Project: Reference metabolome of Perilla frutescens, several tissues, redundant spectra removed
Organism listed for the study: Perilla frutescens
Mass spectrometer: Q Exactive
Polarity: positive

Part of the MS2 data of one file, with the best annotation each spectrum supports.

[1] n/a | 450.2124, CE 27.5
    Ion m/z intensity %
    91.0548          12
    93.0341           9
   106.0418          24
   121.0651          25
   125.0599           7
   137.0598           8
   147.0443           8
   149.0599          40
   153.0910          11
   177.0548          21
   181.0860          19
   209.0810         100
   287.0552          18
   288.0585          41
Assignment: C23H32NO8+; most likely C23H28O8 as [M+NH4]+. No structure assigned.
Peaks: 209.0810 = C11H13O4+; 181.0860 = C10H13O3+; 177.0548 = C10H9O3+; 153.0910 = C9H13O2+; 149.0599 = C9H9O2+; 147.0443 = C9H7O2+; 137.0598 = C8H9O2+; 125.0599 = C7H9O2+; 121.0651 = C8H9O+; 106.0418 = C7H6O+•; 93.0341 = C6H5O+; 91.0548 = C7H7+

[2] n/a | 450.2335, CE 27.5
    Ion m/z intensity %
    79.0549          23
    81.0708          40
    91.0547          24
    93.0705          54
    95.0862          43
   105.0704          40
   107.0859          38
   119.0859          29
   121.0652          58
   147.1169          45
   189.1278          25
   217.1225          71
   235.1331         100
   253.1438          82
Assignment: C20H36NO10+; most likely C20H32O10 as [M+NH4]+. No structure assigned.
Peaks: 253.1438 = C14H21O4+; 235.1331 = C14H19O3+; 217.1225 = C14H17O2+; 189.1278 = C13H17O+; 147.1169 = C11H15+; 121.0652 = C8H9O+; 119.0859 = C9H11+; 107.0859 = C8H11+; 105.0704 = C8H9+; 95.0862 = C7H11+; 93.0705 = C7H9+; 91.0547 = C7H7+; 81.0708 = C6H9+; 79.0549 = C6H7+

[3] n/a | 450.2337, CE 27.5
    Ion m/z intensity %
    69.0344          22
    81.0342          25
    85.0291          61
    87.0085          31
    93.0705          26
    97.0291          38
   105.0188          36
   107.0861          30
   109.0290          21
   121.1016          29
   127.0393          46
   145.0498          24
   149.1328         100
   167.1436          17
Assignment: C20H36NO10+; most likely C20H32O10 as [M+NH4]+. No structure assigned.
Peaks: 167.1436 = C11H19O+; 149.1328 = C11H17+; 145.0498 = C6H9O4+; 127.0393 = C6H7O3+; 121.1016 = C9H13+; 109.0290 = C6H5O2+; 107.0861 = C8H11+; 105.0188 = C3H5O4+; 97.0291 = C5H5O2+; 93.0705 = C7H9+; 87.0085 = C3H3O3+; 85.0291 = C4H5O2+; 81.0342 = C5H5O+; 69.0344 = C4H5O+

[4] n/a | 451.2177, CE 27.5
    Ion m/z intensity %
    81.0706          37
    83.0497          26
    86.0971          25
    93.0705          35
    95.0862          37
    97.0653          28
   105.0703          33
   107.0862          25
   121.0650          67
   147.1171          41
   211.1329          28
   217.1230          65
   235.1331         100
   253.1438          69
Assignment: Ion C20H35O11+; neutral C20H34O11, RDBE 4; structure open.
Peaks: 253.1438 = C14H21O4+; 235.1331 = C14H19O3+; 217.1230 = C14H17O2+; 211.1329 = C12H19O3+; 147.1171 = C11H15+; 121.0650 = C8H9O+; 107.0862 = C8H11+; 105.0703 = C8H9+; 97.0653 = C6H9O+; 95.0862 = C7H11+; 93.0705 = C7H9+; 83.0497 = C5H7O+; 81.0706 = C6H9+

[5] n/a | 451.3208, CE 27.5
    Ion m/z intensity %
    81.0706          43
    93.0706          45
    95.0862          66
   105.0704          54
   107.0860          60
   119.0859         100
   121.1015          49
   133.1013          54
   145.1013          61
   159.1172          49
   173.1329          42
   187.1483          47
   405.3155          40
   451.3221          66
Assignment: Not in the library, but it fragments like a known compound (CC1(C(=O)O)CCC2(C)CCC3(C)C(=C2C1)CC(=O)C1C2(C)CCC(=O)C(C)(C)C2CCC13C) offset by -18.0106 = -H2O. Ion formula C30H43O3+. Most simply water lost: an anhydro form, or an in-source dehydration ion of the same compound, position undetermined. Treat the relationship as a lead only.
Peaks: 451.3221 = C30H43O3+ (precursor); 405.3155 = C29H41O+ (CH2O2 lost); 187.1483 = C14H19+; 173.1329 = C13H17+; 159.1172 = C12H15+; 145.1013 = C11H13+; 133.1013 = C10H13+; 121.1015 = C9H13+; 119.0859 = C9H11+; 107.0860 = C8H11+; 105.0704 = C8H9+; 95.0862 = C7H11+; 93.0706 = C7H9+; 81.0706 = C6H9+

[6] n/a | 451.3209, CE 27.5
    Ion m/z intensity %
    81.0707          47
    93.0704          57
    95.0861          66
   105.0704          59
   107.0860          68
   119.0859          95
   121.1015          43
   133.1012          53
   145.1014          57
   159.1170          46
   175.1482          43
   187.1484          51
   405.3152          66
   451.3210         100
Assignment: The ion is C30H43O3+.
Peaks: 451.3210 = C30H43O3+ (precursor); 405.3152 = C29H41O+ (CH2O2 lost); 187.1484 = C14H19+; 175.1482 = C13H19+; 159.1170 = C12H15+; 145.1014 = C11H13+; 133.1012 = C10H13+; 121.1015 = C9H13+; 119.0859 = C9H11+; 107.0860 = C8H11+; 105.0704 = C8H9+; 95.0861 = C7H11+; 93.0704 = C7H9+; 81.0707 = C6H9+

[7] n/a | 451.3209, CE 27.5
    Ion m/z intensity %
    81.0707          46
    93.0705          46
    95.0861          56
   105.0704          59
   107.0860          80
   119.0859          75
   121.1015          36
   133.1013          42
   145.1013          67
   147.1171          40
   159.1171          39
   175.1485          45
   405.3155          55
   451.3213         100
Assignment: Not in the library, but it fragments like a known compound (CC1(C(=O)O)CCC2(C)CCC3(C)C(=C2C1)CC(=O)C1C2(C)CCC(=O)C(C)(C)C2CCC13C) offset by -18.0106 = -H2O. That gives C30H43O3+. Likely change: water lost: an anhydro form, or an in-source dehydration ion of the same compound. Treat the relationship as a lead only.
Peaks: 451.3213 = C30H43O3+ (precursor); 405.3155 = C29H41O+ (CH2O2 lost); 175.1485 = C13H19+; 159.1171 = C12H15+; 147.1171 = C11H15+; 145.1013 = C11H13+; 133.1013 = C10H13+; 121.1015 = C9H13+; 119.0859 = C9H11+; 107.0860 = C8H11+; 105.0704 = C8H9+; 95.0861 = C7H11+; 93.0705 = C7H9+; 81.0707 = C6H9+

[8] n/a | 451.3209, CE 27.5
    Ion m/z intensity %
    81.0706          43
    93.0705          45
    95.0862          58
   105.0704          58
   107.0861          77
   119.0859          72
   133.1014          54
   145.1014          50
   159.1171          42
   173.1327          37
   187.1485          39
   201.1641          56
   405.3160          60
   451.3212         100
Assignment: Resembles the [M+H]+ spectrum of a known compound (CC(=CCCC(C)C1CCC2(C)C3=CCC4C(C)(C)C(=O)CCC4(C)C3CCC12C)C(=O)O, m/z 455.3520); the precursor differs by -H4. That gives C30H42O3 ([M+H]+). The link is tentative.
Peaks: 451.3212 = C30H43O3+ (precursor); 201.1641 = C15H21+; 187.1485 = C14H19+; 173.1327 = C13H17+; 159.1171 = C12H15+; 145.1014 = C11H13+; 133.1014 = C10H13+; 119.0859 = C9H11+; 107.0861 = C8H11+; 105.0704 = C8H9+; 95.0862 = C7H11+; 93.0705 = C7H9+; 81.0706 = C6H9+

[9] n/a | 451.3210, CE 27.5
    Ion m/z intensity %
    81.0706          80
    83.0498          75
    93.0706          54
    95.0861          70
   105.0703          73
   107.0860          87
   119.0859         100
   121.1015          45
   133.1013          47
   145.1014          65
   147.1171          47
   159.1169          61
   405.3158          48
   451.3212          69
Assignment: The ion is C30H43O3+.
Peaks: 451.3212 = C30H43O3+ (precursor); 405.3158 = C29H41O+ (CH2O2 lost); 159.1169 = C12H15+; 147.1171 = C11H15+; 145.1014 = C11H13+; 133.1013 = C10H13+; 121.1015 = C9H13+; 119.0859 = C9H11+; 107.0860 = C8H11+; 105.0703 = C8H9+; 95.0861 = C7H11+; 93.0706 = C7H9+; 83.0498 = C5H7O+; 81.0706 = C6H9+

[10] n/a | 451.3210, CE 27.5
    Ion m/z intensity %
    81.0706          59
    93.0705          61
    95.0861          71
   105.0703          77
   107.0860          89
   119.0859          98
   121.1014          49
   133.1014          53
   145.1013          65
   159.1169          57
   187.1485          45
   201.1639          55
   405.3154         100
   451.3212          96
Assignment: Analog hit: enoxolone | CC1(C(=O)O)CCC2(C)CCC3(C)C(=CC(=O)C4C5(C)CCC(O)C(C)(C)C5CCC43C)C2C1 | [M+H-H2O]+ | delta -2.0157 | -H2. Ion formula C30H43O3+. The link is tentative.
Peaks: 451.3212 = C30H43O3+ (precursor); 405.3154 = C29H41O+ (CH2O2 lost); 201.1639 = C15H21+; 187.1485 = C14H19+; 159.1169 = C12H15+; 145.1013 = C11H13+; 133.1014 = C10H13+; 121.1014 = C9H13+; 119.0859 = C9H11+; 107.0860 = C8H11+; 105.0703 = C8H9+; 95.0861 = C7H11+; 93.0705 = C7H9+; 81.0706 = C6H9+

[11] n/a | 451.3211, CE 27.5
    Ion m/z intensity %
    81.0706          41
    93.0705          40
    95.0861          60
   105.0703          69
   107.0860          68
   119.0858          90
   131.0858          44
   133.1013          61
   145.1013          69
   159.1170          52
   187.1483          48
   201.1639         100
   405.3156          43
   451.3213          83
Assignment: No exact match. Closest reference: 3-Hydroxy-11-ursen-28,13-olide, CC1CCC23CCC4(C)C5(C)CCC6C(C)(C)C(O)CCC6(C)C5C=CC4(OC2=O)C3C1C ([M+H-H2O]+ 437.3414), shifted by +13.9793 (+O -H2). Ion formula C30H43O3+. Likely change: CH2 oxidized to a carbonyl. The scaffold is a hypothesis.
Peaks: 451.3213 = C30H43O3+ (precursor); 405.3156 = C29H41O+ (CH2O2 lost); 201.1639 = C15H21+; 187.1483 = C14H19+; 159.1170 = C12H15+; 145.1013 = C11H13+; 133.1013 = C10H13+; 131.0858 = C10H11+; 119.0858 = C9H11+; 107.0860 = C8H11+; 105.0703 = C8H9+; 95.0861 = C7H11+; 93.0705 = C7H9+; 81.0706 = C6H9+

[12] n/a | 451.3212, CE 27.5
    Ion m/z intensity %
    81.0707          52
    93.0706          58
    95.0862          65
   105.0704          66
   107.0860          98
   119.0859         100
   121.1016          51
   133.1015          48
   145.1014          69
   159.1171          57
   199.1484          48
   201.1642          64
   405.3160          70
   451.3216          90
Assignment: Level 3: related to the [M+H-H2O]+ ion of enoxolone, CC1(C(=O)O)CCC2(C)CCC3(C)C(=CC(=O)C4C5(C)CCC(O)C(C)(C)C5CCC43C)C2C1, with -H2 (-2.0157 Da). That gives C30H43O3+. Treat the relationship as a lead only.
Peaks: 451.3216 = C30H43O3+ (precursor); 405.3160 = C29H41O+ (CH2O2 lost); 201.1642 = C15H21+; 199.1484 = C15H19+; 159.1171 = C12H15+; 145.1014 = C11H13+; 133.1015 = C10H13+; 121.1016 = C9H13+; 119.0859 = C9H11+; 107.0860 = C8H11+; 105.0704 = C8H9+; 95.0862 = C7H11+; 93.0706 = C7H9+; 81.0707 = C6H9+

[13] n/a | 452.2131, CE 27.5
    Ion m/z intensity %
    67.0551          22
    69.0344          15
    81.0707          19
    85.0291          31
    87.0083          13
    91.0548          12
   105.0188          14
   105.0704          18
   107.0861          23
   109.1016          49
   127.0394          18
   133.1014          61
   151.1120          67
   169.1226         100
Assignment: C19H34NO11+; most likely C19H30O11 as [M+NH4]+. No structure assigned.
Peaks: 169.1226 = C10H17O2+; 151.1120 = C10H15O+; 133.1014 = C10H13+; 127.0394 = C6H7O3+; 109.1016 = C8H13+; 107.0861 = C8H11+; 105.0704 = C8H9+; 105.0188 = C3H5O4+; 91.0548 = C7H7+; 87.0083 = C3H3O3+; 85.0291 = C4H5O2+; 81.0707 = C6H9+; 69.0344 = C4H5O+; 67.0551 = C5H7+

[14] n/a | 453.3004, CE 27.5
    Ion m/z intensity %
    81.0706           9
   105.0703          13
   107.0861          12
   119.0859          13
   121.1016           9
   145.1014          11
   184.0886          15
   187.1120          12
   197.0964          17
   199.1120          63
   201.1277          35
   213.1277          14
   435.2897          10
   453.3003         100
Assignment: The ion is C29H41O4+.
Peaks: 453.3003 = C29H41O4+ (precursor); 435.2897 = C29H39O3+ (H2O lost); 213.1277 = C15H17O+; 201.1277 = C14H17O+; 199.1120 = C14H15O+; 197.0964 = C14H13O+; 187.1120 = C13H15O+; 184.0886 = C13H12O+•; 145.1014 = C11H13+; 121.1016 = C9H13+; 119.0859 = C9H11+; 107.0861 = C8H11+; 105.0703 = C8H9+; 81.0706 = C6H9+

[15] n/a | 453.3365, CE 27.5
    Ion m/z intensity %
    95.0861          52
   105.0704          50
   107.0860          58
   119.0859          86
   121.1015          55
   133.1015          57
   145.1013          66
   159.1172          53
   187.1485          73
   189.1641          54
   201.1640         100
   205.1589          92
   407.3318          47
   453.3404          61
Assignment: Not annotated.

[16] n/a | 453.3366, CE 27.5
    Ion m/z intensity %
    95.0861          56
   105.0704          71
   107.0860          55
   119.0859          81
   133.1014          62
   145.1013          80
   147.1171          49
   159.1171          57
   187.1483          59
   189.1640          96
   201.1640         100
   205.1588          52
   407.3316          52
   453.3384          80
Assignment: The ion is C30H45O3+.
Peaks: 453.3384 = C30H45O3+ (precursor); 407.3316 = C29H43O+ (CH2O2 lost); 205.1588 = C14H21O+; 201.1640 = C15H21+; 189.1640 = C14H21+; 187.1483 = C14H19+; 159.1171 = C12H15+; 147.1171 = C11H15+; 145.1013 = C11H13+; 133.1014 = C10H13+; 119.0859 = C9H11+; 107.0860 = C8H11+; 105.0704 = C8H9+; 95.0861 = C7H11+

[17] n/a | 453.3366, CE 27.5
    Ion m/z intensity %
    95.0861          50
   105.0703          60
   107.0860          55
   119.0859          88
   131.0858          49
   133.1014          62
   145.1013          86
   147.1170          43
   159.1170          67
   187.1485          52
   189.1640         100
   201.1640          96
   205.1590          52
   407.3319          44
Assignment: Unassigned.

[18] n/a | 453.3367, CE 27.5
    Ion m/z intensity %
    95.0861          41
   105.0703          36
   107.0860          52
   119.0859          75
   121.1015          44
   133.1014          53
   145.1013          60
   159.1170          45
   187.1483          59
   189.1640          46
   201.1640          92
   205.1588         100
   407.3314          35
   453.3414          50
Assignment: No confident match or formula.

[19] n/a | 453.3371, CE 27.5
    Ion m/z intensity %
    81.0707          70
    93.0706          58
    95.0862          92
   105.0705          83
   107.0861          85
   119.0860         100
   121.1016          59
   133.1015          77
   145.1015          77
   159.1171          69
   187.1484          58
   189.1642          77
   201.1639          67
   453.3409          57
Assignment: Unassigned.

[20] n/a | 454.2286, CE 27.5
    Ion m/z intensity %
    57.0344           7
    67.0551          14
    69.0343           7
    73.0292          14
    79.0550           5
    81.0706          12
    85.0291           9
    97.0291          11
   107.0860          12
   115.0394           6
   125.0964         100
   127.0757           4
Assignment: C19H36NO11+; most likely C19H32O11 as [M+NH4]+. No structure assigned. Likely class: Fatty Acyls.
Possible structures for C19H32O11 [M+NH4]+ (probability): CC(=O)CCC=C(C)COC1OC(COC2OCC(O)(CO)C2O)C(O)C(O)C1O (in silico) (0.15); something else (0.85)
Peaks: 127.0757 = C7H11O2+; 125.0964 = C8H13O+; 115.0394 = C5H7O3+; 107.0860 = C8H11+; 97.0291 = C5H5O2+; 85.0291 = C4H5O2+; 81.0706 = C6H9+; 79.0550 = C6H7+; 73.0292 = C3H5O2+; 69.0343 = C4H5O+; 67.0551 = C5H7+; 57.0344 = C3H5O+

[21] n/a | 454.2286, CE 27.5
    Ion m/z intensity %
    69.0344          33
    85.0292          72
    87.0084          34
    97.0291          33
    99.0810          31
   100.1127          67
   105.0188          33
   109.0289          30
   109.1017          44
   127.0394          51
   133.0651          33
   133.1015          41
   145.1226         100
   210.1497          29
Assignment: The ion is C19H36NO11+.
Peaks: 210.1497 = C12H20NO2+; 145.1226 = C8H17O2+; 133.1015 = C10H13+; 133.0651 = C9H9O+; 127.0394 = C6H7O3+; 109.1017 = C8H13+; 109.0289 = C6H5O2+; 105.0188 = C3H5O4+; 99.0810 = C6H11O+; 97.0291 = C5H5O2+; 87.0084 = C3H3O3+; 85.0292 = C4H5O2+; 69.0344 = C4H5O+

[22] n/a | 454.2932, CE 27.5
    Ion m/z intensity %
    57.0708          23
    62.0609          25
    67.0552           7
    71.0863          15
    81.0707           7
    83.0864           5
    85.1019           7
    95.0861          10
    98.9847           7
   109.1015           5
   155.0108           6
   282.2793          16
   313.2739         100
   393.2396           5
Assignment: Level 3: LPE 16:0 | C21H44NO7P | [M+H]+. Branching and the place of the chain on the backbone are not determined.
Peaks: 313.2739 = C19H37O3+; 282.2793 = C18H36NO+; 155.0108 = C3H8O5P+; 109.1015 = C8H13+; 98.9847 = H4O4P+; 95.0861 = C7H11+; 85.1019 = C6H13+; 83.0864 = C6H11+; 81.0707 = C6H9+; 71.0863 = C5H11+; 67.0552 = C5H7+; 62.0609 = C2H8NO+; 57.0708 = C4H9+

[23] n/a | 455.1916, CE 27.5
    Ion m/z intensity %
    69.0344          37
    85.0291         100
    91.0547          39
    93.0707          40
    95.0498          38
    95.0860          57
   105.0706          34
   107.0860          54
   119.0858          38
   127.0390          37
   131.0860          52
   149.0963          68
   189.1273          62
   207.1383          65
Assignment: The ion is C22H31O10+.
Peaks: 207.1383 = C13H19O2+; 189.1273 = C13H17O+; 149.0963 = C10H13O+; 131.0860 = C10H11+; 127.0390 = C6H7O3+; 119.0858 = C9H11+; 107.0860 = C8H11+; 105.0706 = C8H9+; 95.0860 = C7H11+; 95.0498 = C6H7O+; 93.0707 = C7H9+; 91.0547 = C7H7+; 85.0291 = C4H5O2+; 69.0344 = C4H5O+

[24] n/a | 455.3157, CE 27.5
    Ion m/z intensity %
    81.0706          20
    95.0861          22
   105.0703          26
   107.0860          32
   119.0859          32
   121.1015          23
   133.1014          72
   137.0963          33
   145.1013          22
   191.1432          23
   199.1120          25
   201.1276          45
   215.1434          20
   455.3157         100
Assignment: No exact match. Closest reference: enoxolone, CC1(C(=O)O)CCC2(C)CCC3(C)C(=CC(=O)C4C5(C)CCC(O)C(C)(C)C5CCC43C)C2C1 ([M+H-H2O]+ 453.3363), shifted by +1.9793 (+O -CH2). Ion formula C29H43O4+. The formula is firmer than the structure.
Peaks: 455.3157 = C29H43O4+ (precursor); 201.1276 = C14H17O+; 191.1432 = C13H19O+; 145.1013 = C11H13+; 137.0963 = C9H13O+; 133.1014 = C10H13+; 121.1015 = C9H13+; 119.0859 = C9H11+; 107.0860 = C8H11+; 105.0703 = C8H9+; 95.0861 = C7H11+; 81.0706 = C6H9+

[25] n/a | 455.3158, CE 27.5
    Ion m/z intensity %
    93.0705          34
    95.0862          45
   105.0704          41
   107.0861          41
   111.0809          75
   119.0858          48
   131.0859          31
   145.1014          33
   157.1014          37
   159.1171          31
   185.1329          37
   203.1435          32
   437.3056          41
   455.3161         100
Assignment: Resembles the [M+H-H2O]+ spectrum of Asiatic Acid (CC1CCC2(C(=O)O)CCC3(C)C(=CCC4C5(C)CC(O)C(O)C(C)(CO)C5CCC43C)C2C1C, m/z 471.3469); the precursor differs by -CH4. That gives C29H43O4+. The link is tentative.
Peaks: 455.3161 = C29H43O4+ (precursor); 437.3056 = C29H41O3+ (H2O lost); 203.1435 = C14H19O+; 185.1329 = C14H17+; 159.1171 = C12H15+; 157.1014 = C12H13+; 145.1014 = C11H13+; 131.0859 = C10H11+; 119.0858 = C9H11+; 107.0861 = C8H11+; 105.0704 = C8H9+; 95.0862 = C7H11+; 93.0705 = C7H9+

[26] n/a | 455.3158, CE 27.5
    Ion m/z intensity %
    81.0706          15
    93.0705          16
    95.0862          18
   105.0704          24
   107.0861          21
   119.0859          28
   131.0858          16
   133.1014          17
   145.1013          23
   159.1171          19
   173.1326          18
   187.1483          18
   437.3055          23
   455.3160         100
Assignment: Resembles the [M+H-H2O]+ spectrum of Asiatic Acid (CC1CCC2(C(=O)O)CCC3(C)C(=CCC4C5(C)CC(O)C(O)C(C)(CO)C5CCC43C)C2C1C, m/z 471.3469); the precursor differs by -CH4. That gives C29H43O4+. The scaffold is a hypothesis.
Peaks: 455.3160 = C29H43O4+ (precursor); 437.3055 = C29H41O3+ (H2O lost); 187.1483 = C14H19+; 173.1326 = C13H17+; 159.1171 = C12H15+; 145.1013 = C11H13+; 133.1014 = C10H13+; 131.0858 = C10H11+; 119.0859 = C9H11+; 107.0861 = C8H11+; 105.0704 = C8H9+; 95.0862 = C7H11+; 93.0705 = C7H9+; 81.0706 = C6H9+

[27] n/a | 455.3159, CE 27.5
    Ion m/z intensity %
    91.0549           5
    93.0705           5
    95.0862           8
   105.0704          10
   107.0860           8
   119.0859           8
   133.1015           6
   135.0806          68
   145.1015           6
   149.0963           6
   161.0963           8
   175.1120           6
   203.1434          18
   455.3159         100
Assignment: Level 3: related to the [M+H]+ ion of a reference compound, CC1(C(=O)O)CCC2(C)CCC3(C)C(=C2C1)CC(=O)C1C2(C)CCC(=O)C(C)(C)C2CCC13C, with -CH2 (-14.0157 Da). Formula C29H42O4, [M+H]+. The link is tentative.
Peaks: 455.3159 = C29H43O4+ (precursor); 203.1434 = C14H19O+; 175.1120 = C12H15O+; 161.0963 = C11H13O+; 149.0963 = C10H13O+; 145.1015 = C11H13+; 135.0806 = C9H11O+; 133.1015 = C10H13+; 119.0859 = C9H11+; 107.0860 = C8H11+; 105.0704 = C8H9+; 95.0862 = C7H11+; 93.0705 = C7H9+; 91.0549 = C7H7+

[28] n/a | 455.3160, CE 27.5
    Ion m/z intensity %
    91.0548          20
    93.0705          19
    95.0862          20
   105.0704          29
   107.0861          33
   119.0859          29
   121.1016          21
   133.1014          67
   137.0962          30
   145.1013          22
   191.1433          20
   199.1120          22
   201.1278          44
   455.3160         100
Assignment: Level 3: related to the [M+H-H2O]+ ion of enoxolone, CC1(C(=O)O)CCC2(C)CCC3(C)C(=CC(=O)C4C5(C)CCC(O)C(C)(C)C5CCC43C)C2C1, with +O -CH2 (+1.9793 Da). That gives C29H43O4+. Treat the relationship as a lead only.
Peaks: 455.3160 = C29H43O4+ (precursor); 201.1278 = C14H17O+; 191.1433 = C13H19O+; 145.1013 = C11H13+; 137.0962 = C9H13O+; 133.1014 = C10H13+; 121.1016 = C9H13+; 119.0859 = C9H11+; 107.0861 = C8H11+; 105.0704 = C8H9+; 95.0862 = C7H11+; 93.0705 = C7H9+; 91.0548 = C7H7+

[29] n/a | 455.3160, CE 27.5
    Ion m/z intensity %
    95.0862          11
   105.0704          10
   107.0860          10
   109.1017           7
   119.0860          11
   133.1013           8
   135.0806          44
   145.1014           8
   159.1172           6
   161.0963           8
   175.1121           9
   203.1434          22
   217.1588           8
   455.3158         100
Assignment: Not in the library, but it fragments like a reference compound (CC1(C(=O)O)CCC2(C)CCC3(C)C(=C2C1)CC(=O)C1C2(C)CCC(=O)C(C)(C)C2CCC13C) offset by -14.0157 = -CH2. Formula C29H42O4, [M+H]+. Treat the relationship as a lead only.
Peaks: 455.3158 = C29H43O4+ (precursor); 217.1588 = C15H21O+; 203.1434 = C14H19O+; 175.1121 = C12H15O+; 161.0963 = C11H13O+; 159.1172 = C12H15+; 145.1014 = C11H13+; 135.0806 = C9H11O+; 133.1013 = C10H13+; 119.0860 = C9H11+; 109.1017 = C8H13+; 107.0860 = C8H11+; 105.0704 = C8H9+; 95.0862 = C7H11+

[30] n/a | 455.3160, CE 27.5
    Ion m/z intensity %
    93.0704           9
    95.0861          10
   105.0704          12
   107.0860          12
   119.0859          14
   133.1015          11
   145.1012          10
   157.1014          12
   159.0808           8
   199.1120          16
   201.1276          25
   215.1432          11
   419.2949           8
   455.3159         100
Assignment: Level 4: C29H43O4+.
Peaks: 455.3159 = C29H43O4+ (precursor); 419.2949 = C29H39O2+ (2 H2O lost); 215.1432 = C15H19O+; 201.1276 = C14H17O+; 199.1120 = C14H15O+; 159.0808 = C11H11O+; 157.1014 = C12H13+; 145.1012 = C11H13+; 133.1015 = C10H13+; 119.0859 = C9H11+; 107.0860 = C8H11+; 105.0704 = C8H9+; 95.0861 = C7H11+; 93.0704 = C7H9+

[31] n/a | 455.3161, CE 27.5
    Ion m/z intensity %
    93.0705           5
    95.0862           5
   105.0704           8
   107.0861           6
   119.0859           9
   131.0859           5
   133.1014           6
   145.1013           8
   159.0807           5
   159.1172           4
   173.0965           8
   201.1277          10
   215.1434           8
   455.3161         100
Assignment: The ion is C29H43O4+.
Peaks: 455.3161 = C29H43O4+ (precursor); 215.1434 = C15H19O+; 201.1277 = C14H17O+; 173.0965 = C12H13O+; 159.1172 = C12H15+; 159.0807 = C11H11O+; 145.1013 = C11H13+; 133.1014 = C10H13+; 131.0859 = C10H11+; 119.0859 = C9H11+; 107.0861 = C8H11+; 105.0704 = C8H9+; 95.0862 = C7H11+; 93.0705 = C7H9+

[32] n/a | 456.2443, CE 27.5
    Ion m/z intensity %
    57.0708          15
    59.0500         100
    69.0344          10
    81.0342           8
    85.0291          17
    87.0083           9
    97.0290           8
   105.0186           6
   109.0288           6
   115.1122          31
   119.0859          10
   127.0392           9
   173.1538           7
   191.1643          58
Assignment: C19H38NO11+; most likely C19H34O11 as [M+NH4]+. No structure assigned.
Peaks: 191.1643 = C10H23O3+; 173.1538 = C10H21O2+; 127.0392 = C6H7O3+; 119.0859 = C9H11+; 115.1122 = C7H15O+; 109.0288 = C6H5O2+; 105.0186 = C3H5O4+; 97.0290 = C5H5O2+; 87.0083 = C3H3O3+; 85.0291 = C4H5O2+; 81.0342 = C5H5O+; 69.0344 = C4H5O+; 59.0500 = C3H7O+; 57.0708 = C4H9+

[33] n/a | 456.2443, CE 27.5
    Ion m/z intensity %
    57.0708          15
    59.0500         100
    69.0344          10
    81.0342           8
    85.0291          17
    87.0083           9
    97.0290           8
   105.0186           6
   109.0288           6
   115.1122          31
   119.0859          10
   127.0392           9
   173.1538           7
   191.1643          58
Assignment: C19H38NO11+; most likely C19H34O11 as [M+NH4]+. No structure assigned.
Peaks: 191.1643 = C10H23O3+; 173.1538 = C10H21O2+; 127.0392 = C6H7O3+; 119.0859 = C9H11+; 115.1122 = C7H15O+; 109.0288 = C6H5O2+; 105.0186 = C3H5O4+; 97.0290 = C5H5O2+; 87.0083 = C3H3O3+; 85.0291 = C4H5O2+; 81.0342 = C5H5O+; 69.0344 = C4H5O+; 59.0500 = C3H7O+; 57.0708 = C4H9+
